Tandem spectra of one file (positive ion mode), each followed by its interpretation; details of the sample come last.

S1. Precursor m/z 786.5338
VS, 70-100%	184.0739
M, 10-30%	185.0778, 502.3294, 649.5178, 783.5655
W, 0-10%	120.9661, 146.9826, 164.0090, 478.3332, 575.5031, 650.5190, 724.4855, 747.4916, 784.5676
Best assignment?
No annotation. It comes off at 10.6 min.

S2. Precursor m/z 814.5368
VS, 70-100%	814.5358 [precursor]
S, 30-70%	184.0747
M, 10-30%	264.2687 [C18H34N+], 812.5150
W, 0-10%	443.2548 [C23H40O6P+], 591.3570, 627.5385 [C41H71O4+], 628.5338 [C40H70NO4+], 649.4069, 758.5679, 773.5001 [C44H72NO8P+•], 794.6731, 795.6863
What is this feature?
The ion is best explained as C47H77NO8P+. It comes off at 10.6 min.

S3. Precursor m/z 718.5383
VS, 70-100%	577.5203 [C37H69O4+]
S, 30-70%	184.0732, 578.5240
M, 10-30%	338.2801, 579.5236
W, 0-10%	95.0866 [C7H11+], 97.1024 [C7H13+], 127.1495, 239.2419, 265.2529 [C18H33O+], 308.2940, 337.2749 [C21H37O3+], 339.2881, 575.5100
Annotation?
The ion is C39H77NO8P+. Likely class: Glycerophospholipids. (p = 1.00). It comes off at 10.8 min.

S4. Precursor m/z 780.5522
VS, 70-100%	780.5516 [precursor]
S, 30-70%	146.9823 [C2H5NaO4P+], 597.4850, 721.4786 [C39H71NaO8P+ (C3H9N lost)]
M, 10-30%	184.0739, 575.5063, 576.5101, 598.4899, 722.4829
W, 0-10%	86.0966 [C5H12N+], 164.9923 [C2H7NaO5P+], 465.2433, 599.4940, 723.4807
What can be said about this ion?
The ion is C42H80NNaO8P+. (p = 0.98). It comes off at 10.9 min.

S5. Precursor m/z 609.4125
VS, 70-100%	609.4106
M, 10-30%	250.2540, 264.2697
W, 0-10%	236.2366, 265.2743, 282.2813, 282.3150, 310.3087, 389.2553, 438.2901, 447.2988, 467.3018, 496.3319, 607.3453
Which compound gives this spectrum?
Unassigned. It comes off at 10.9 min.

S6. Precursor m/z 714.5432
VS, 70-100%	337.2732 [C21H37O3+]
S, 30-70%	577.5193 [C37H69O4+]
M, 10-30%	293.2844 [C20H37O+], 338.2815 [C17H41NO3P+], 378.2765 [C19H41NO4P+], 578.5259 [C33H73NO4P+], 711.4335
W, 0-10%	109.1022 [C8H13+], 123.1199, 184.0706, 280.2962, 306.2811 [C20H36NO+], 573.5295 [C38H69O3+], 645.5403
Identity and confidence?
The ion is C40H77NO7P+. Likely class: Glycerophospholipids. (p = 0.91). It comes off at 11.2 min.

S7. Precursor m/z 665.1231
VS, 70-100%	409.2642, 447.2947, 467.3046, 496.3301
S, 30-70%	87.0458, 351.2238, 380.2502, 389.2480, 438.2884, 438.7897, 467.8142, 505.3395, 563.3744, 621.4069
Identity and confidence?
Unassigned. It comes off at 11.7 min.

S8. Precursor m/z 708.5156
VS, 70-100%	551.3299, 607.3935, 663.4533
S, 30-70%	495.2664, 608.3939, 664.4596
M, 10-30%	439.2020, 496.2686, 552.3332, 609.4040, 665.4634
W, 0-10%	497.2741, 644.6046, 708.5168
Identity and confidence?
Unknown. It comes off at 11.8 min.

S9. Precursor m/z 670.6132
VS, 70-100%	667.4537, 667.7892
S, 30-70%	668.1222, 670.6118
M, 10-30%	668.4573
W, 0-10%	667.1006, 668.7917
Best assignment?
Unassigned. It comes off at 11.8 min.

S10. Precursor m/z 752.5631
VS, 70-100%	184.0739
S, 30-70%	361.2734 [C23H37O3+]
M, 10-30%	389.3077 [C25H41O3+], 750.1812
W, 0-10%	119.0859 [C9H11+], 307.3004 [C21H39O+], 362.2786, 364.2617 [C18H39NO4P+], 390.3037 [C24H40NO3+], 392.2997, 611.5453 [C41H71O3+], 612.5433, 749.5134, 750.5034
Best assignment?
The ion is C43H79NO7P+. (p = 0.98). It comes off at 12.0 min.

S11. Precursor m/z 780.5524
VS, 70-100%	780.5530 [precursor]
S, 30-70%	146.9824 [C2H5NaO4P+], 184.0738, 597.4865, 721.4797 [C39H71NaO8P+ (C3H9N lost)]
M, 10-30%	575.5051, 576.5078, 598.4886, 722.4821
W, 0-10%	86.0973 [C5H12N+], 389.3059, 465.2390 [C23H39NaO6P+], 599.4929, 723.4877
What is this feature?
The ion is C42H80NNaO8P+. Likely class: Glycerophospholipids. (p = 0.98). It comes off at 13.1 min.

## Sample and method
Source given for the study: food metagenome
MS platform: maXis
Preparation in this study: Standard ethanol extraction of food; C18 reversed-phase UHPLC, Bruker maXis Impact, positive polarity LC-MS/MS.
Sample: material: Gumdrops; extract: ethanol; method: C18 RP-UHPLC, maXis Impact, positive LC-MS/MS
Data set: GFOP - Food - Plate13 complex
Repository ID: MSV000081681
